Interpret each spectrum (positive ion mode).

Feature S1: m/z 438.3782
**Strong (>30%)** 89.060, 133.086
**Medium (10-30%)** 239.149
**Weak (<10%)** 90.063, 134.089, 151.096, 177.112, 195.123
C23H52NO6+; most likely C23H48O6 as [M+NH4]+. No structure assigned. Likely class: Organooxygen compounds. Estimated probability 0.90. tR 6.7 min.
Chance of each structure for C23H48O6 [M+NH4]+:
- 2-[2-[2-[2-(2-tridecoxyethoxy)ethoxy]ethoxy]ethoxy]ethanol, CCCCCCCCCCCCCOCCOCCOCCOCCOCCO 0.13
- CCCCCCCCCCCC(C)OCCOCCOCCOCCOCCO (in silico) 0.08
- CCCCCCCC(CCCCC)OCCOCCOCCOCCOCCO 0.03
- none of these 0.76
Peak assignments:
- 151.096 C6H15O4+
- 195.123 C8H19O5+
- 239.149 C10H23O6+

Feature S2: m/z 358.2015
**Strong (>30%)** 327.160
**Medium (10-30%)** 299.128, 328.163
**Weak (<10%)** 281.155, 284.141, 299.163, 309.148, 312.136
Tentative composition C21H28NO4+. Estimated probability 0.62. tR 6.7 min.
Peak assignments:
- 299.128 C18H19O4+ (C3H9N lost)
- 309.148 C20H21O3+ (CH7NO lost)
- 327.160 C20H23O4+ (CH5N lost)

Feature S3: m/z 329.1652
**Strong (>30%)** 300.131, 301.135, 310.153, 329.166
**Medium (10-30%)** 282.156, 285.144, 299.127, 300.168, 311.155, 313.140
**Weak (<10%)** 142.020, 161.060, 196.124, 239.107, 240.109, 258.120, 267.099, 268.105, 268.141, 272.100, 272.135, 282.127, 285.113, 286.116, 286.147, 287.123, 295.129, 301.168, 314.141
No annotation. tR 6.7 min.

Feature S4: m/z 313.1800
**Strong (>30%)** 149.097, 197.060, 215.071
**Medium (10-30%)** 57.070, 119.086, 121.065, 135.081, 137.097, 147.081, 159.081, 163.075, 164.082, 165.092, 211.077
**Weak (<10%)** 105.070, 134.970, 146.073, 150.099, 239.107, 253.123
C20H25O3+; most likely C20H24O3 as [M+H]+. No structure assigned. Estimated probability 0.93. tR 6.7 min.
Peak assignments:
- 57.070 C4H9+
- 105.070 C8H9+
- 119.086 C9H11+
- 121.065 C8H9O+
- 135.081 C9H11O+
- 137.097 C9H13O+
- 147.081 C10H11O+
- 149.097 C10H13O+
- 159.081 C11H11O+
- 163.075 C10H11O2+
- 165.092 C10H13O2+
- 197.060 C13H9O2+
- 215.071 C13H11O3+ (C7H14 lost)
- 239.107 C16H15O2+ (C4H10O lost)
- 253.123 C17H17O2+ (C3H8O lost)

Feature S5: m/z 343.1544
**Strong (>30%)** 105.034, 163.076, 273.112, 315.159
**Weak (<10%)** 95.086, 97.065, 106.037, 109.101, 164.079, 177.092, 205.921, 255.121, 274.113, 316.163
The ion is C20H23O5+. Estimated probability 1.00. tR 6.2 min.
Peak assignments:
- 95.086 C7H11+
- 105.034 C7H5O+
- 109.101 C8H13+
- 163.076 C10H11O2+
- 177.092 C11H13O2+
- 273.112 C16H17O4+ (C4H6O lost)
- 315.159 C19H23O4+ (CO lost)

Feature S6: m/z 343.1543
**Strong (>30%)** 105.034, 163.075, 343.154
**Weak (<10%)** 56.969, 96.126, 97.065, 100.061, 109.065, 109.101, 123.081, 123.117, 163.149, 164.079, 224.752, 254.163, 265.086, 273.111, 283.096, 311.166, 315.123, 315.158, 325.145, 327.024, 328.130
The ion is C20H23O5+. Likely class: Benzene and substituted derivatives. Estimated probability 0.98. tR 6.5 min.
Peak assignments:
- 105.034 C7H5O+
- 109.101 C8H13+
- 163.075 C10H11O2+
- 265.086 C17H13O3+ (C3H10O2 lost)
- 315.123 C18H19O5+ (C2H4 lost)
- 315.158 C19H23O4+ (CO lost)
- 325.145 C20H21O4+ (H2O lost)
- 343.154 precursor

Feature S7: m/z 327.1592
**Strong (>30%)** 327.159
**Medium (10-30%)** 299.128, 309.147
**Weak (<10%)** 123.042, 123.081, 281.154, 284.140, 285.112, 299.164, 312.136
C20H23O4+; most likely C20H22O4 as [M+H]+. No structure assigned. Estimated probability 0.91. tR 6.6 min.
Chance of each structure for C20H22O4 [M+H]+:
- Uncinatone, CC1=C(C)C2=CC(=O)c3c(O)c4c(c(O)c3C2(C)CC1)OC(C)C4 0.11
- none of these 0.89
Peak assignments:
- 281.154 C19H21O2+ (CH2O2 lost)
- 285.112 C17H17O4+ (C3H6 lost)
- 299.128 C18H19O4+ (C2H4 lost)
- 299.164 C19H23O3+ (CO lost)
- 312.136 C19H20O4+•
- 327.159 precursor

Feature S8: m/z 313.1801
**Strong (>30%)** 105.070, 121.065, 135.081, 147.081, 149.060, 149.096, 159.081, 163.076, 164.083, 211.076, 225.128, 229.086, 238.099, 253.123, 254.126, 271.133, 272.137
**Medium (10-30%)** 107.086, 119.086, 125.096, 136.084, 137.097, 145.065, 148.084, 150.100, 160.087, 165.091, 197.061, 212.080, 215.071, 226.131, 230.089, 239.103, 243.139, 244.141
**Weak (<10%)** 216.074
C20H25O3+; most likely C20H24O3 as [M+H]+. No structure assigned. Estimated probability 0.93. tR 6.6 min.
Peak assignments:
- 105.070 C8H9+
- 107.086 C8H11+
- 119.086 C9H11+
- 121.065 C8H9O+
- 125.096 C8H13O+
- 135.081 C9H11O+
- 137.097 C9H13O+
- 145.065 C10H9O+
- 147.081 C10H11O+
- 149.060 C9H9O2+
- 149.096 C10H13O+
- 159.081 C11H11O+
- 163.076 C10H11O2+
- 164.083 C10H12O2+•
- 165.091 C10H13O2+
- 197.061 C13H9O2+
- 211.076 C14H11O2+
- 215.071 C13H11O3+ (C7H14 lost)
- 225.128 C16H17O+ (C4H8O2 lost)
- 229.086 C14H13O3+ (C6H12 lost)
- 238.099 C16H14O2+•
- 243.139 C16H19O2+ (C4H6O lost)
- 253.123 C17H17O2+ (C3H8O lost)
- 271.133 C17H19O3+ (C3H6 lost)

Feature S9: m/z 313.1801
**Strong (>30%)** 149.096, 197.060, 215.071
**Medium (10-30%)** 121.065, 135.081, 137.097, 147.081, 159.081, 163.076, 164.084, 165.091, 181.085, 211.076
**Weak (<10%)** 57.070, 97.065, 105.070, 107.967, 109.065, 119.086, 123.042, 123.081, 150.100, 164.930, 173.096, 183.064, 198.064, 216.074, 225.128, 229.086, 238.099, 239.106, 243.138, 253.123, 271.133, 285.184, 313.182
The ion is C20H25O3+. Estimated probability 0.99. tR 6.4 min.
Peak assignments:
- 57.070 C4H9+
- 105.070 C8H9+
- 109.065 C7H9O+
- 119.086 C9H11+
- 121.065 C8H9O+
- 135.081 C9H11O+
- 137.097 C9H13O+
- 147.081 C10H11O+
- 149.096 C10H13O+
- 159.081 C11H11O+
- 163.076 C10H11O2+
- 164.084 C10H12O2+•
- 165.091 C10H13O2+
- 173.096 C12H13O+
- 197.060 C13H9O2+
- 211.076 C14H11O2+
- 215.071 C13H11O3+ (C7H14 lost)
- 225.128 C16H17O+ (C4H8O2 lost)
- 229.086 C14H13O3+ (C6H12 lost)
- 239.106 C16H15O2+ (C4H10O lost)
- 253.123 C17H17O2+ (C3H8O lost)
- 271.133 C17H19O3+ (C3H6 lost)
- 313.182 precursor

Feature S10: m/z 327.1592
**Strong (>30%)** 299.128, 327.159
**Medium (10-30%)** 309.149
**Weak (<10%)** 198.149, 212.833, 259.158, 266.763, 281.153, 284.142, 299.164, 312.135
The ion is C20H23O4+. Estimated probability 1.00. tR 6.7 min.
Peak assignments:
- 281.153 C19H21O2+ (CH2O2 lost)
- 284.142 C18H20O3+•
- 299.128 C18H19O4+ (C2H4 lost)
- 299.164 C19H23O3+ (CO lost)
- 309.149 C20H21O3+ (H2O lost)
- 312.135 C19H20O4+•
- 327.159 precursor

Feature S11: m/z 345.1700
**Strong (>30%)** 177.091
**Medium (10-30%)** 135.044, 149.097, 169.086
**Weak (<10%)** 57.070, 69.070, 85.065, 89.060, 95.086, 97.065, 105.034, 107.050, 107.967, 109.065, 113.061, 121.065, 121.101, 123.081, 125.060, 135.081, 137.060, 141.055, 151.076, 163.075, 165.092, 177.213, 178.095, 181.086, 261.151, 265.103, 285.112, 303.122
C20H25O5+; most likely C20H24O5 as [M+H]+. No structure assigned. Estimated probability 0.98. tR 6.2 min.
Peak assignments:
- 85.065 C5H9O+
- 107.050 C7H7O+
- 121.101 C9H13+
- 135.044 C8H7O2+
- 149.097 C10H13O+
- 165.092 C10H13O2+
- 169.086 C9H13O3+
- 177.091 C11H13O2+

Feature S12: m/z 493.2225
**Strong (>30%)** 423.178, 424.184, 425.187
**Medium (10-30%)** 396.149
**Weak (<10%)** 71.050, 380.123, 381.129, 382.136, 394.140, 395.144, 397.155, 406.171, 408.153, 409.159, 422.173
No confident match or formula. tR 6.5 min.

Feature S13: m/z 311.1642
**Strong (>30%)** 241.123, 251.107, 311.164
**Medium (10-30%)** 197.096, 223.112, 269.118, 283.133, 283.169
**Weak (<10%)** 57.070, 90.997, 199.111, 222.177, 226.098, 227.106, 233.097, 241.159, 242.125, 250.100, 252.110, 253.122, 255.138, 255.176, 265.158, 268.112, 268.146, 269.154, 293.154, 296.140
The ion is C20H23O3+. Estimated probability 1.00. tR 6.5 min.
Peak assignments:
- 197.096 C14H13O+
- 199.111 C14H15O+
- 223.112 C16H15O+ (C4H8O2 lost)
- 227.106 C15H15O2+ (C5H8O lost)
- 233.097 C17H13O+ (C3H10O2 lost)
- 241.123 C16H17O2+ (C4H6O lost)
- 241.159 C17H21O+ (C3H2O2 lost)
- 251.107 C17H15O2+ (C3H8O lost)
- 253.122 C17H17O2+ (C3H6O lost)
- 255.138 C17H19O2+ (C3H4O lost)
- 265.158 C19H21O+ (CH2O2 lost)
- 268.146 C18H20O2+•
- 269.118 C17H17O3+ (C3H6 lost)
- 269.154 C18H21O2+ (C2H2O lost)
- 283.133 C18H19O3+ (C2H4 lost)
- 283.169 C19H23O2+ (CO lost)
- 293.154 C20H21O2+ (H2O lost)
- 311.164 precursor

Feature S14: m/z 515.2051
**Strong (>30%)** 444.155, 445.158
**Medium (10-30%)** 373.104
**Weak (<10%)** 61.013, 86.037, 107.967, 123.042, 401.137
Unassigned. tR 6.5 min.

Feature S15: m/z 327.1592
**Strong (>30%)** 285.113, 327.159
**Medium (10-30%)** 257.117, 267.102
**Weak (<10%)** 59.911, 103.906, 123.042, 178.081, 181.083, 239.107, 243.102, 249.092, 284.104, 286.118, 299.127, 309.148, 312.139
The ion is C20H23O4+. Estimated probability 1.00. tR 6.1 min.
Peak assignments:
- 239.107 C16H15O2+ (C4H8O2 lost)
- 243.102 C15H15O3+ (C5H8O lost)
- 249.092 C17H13O2+ (C3H10O2 lost)
- 257.117 C16H17O3+ (C4H6O lost)
- 267.102 C17H15O3+ (C3H8O lost)
- 284.104 C17H16O4+•
- 285.113 C17H17O4+ (C3H6 lost)
- 309.148 C20H21O3+ (H2O lost)
- 327.159 precursor

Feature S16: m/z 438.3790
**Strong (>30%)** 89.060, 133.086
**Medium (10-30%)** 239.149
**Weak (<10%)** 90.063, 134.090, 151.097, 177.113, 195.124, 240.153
C23H52NO6+; most likely C23H48O6 as [M+NH4]+. No structure assigned. Likely class: Organooxygen compounds. Estimated probability 0.90. tR 6.8 min.
Chance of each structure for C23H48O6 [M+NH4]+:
- 2-[2-[2-[2-(2-tridecoxyethoxy)ethoxy]ethoxy]ethoxy]ethanol, CCCCCCCCCCCCCOCCOCCOCCOCCOCCO 0.13
- CCCCCCCCCCCC(C)OCCOCCOCCOCCOCCO (in silico) 0.08
- CCCCCCCC(CCCCC)OCCOCCOCCOCCOCCO 0.03
- none of these 0.76
Peak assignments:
- 151.097 C6H15O4+
- 195.124 C8H19O5+
- 239.149 C10H23O6+

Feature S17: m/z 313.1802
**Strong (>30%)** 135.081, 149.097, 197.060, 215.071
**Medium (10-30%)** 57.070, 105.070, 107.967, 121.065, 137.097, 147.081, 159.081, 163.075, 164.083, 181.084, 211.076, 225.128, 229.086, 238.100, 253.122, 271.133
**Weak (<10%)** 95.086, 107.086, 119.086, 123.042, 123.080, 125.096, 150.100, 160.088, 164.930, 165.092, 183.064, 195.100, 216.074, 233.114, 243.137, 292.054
The ion is C20H25O3+. Estimated probability 0.99. tR 6.6 min.
Peak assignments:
- 57.070 C4H9+
- 95.086 C7H11+
- 105.070 C8H9+
- 107.086 C8H11+
- 119.086 C9H11+
- 121.065 C8H9O+
- 125.096 C8H13O+
- 135.081 C9H11O+
- 137.097 C9H13O+
- 147.081 C10H11O+
- 149.097 C10H13O+
- 159.081 C11H11O+
- 163.075 C10H11O2+
- 164.083 C10H12O2+•
- 165.092 C10H13O2+
- 197.060 C13H9O2+
- 211.076 C14H11O2+
- 215.071 C13H11O3+ (C7H14 lost)
- 225.128 C16H17O+ (C4H8O2 lost)
- 229.086 C14H13O3+ (C6H12 lost)
- 238.100 C16H14O2+•
- 253.122 C17H17O2+ (C3H8O lost)
- 271.133 C17H19O3+ (C3H6 lost)

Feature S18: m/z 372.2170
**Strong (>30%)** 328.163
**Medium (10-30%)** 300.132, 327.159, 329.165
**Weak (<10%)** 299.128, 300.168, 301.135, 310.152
No annotation. tR 6.7 min.

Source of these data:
Organism or sample type: Homo sapiens
Instrument: Q Exactive
Treatment: peroxymonosulfate bleaching
Method: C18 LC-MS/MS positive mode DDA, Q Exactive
Material: tooth crown (enamel and dentin)
Data set: phase 3 300 human teeth samples
Tags: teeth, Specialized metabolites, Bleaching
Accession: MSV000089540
